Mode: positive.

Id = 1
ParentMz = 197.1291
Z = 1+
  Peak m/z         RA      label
  197.1290        100 precursor
  179.1182         97 C10H15N2O+ (loss of H2O)
  111.0919         38 C6H11N2+ (loss of C4H6O2)
  180.1216         11
  136.0761         11 C8H10NO+ (loss of C2H7NO)
   87.0442          9  C4H7O2+
   70.0655          7   C4H8N+
   89.0420          7
  137.0714          4 C7H9N2O+ (loss of C3H8O)
  137.0601          3
   96.0445          3
  180.1023          2
  112.0871          2
  137.0793          2
  180.0659          2
  152.0710          2
Assignment: Best ion formula, uncertain: C10H17N2O2+. RT 39 s.

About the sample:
Species: Homo sapiens
Acquired on: Q Exactive
Study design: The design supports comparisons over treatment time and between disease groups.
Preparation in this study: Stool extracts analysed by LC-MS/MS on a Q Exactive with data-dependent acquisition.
Clinical group: ulcerative colitis
Time: week 2
Material: feces
Project: Untargeted Metabolomics Samples UCSD
Repository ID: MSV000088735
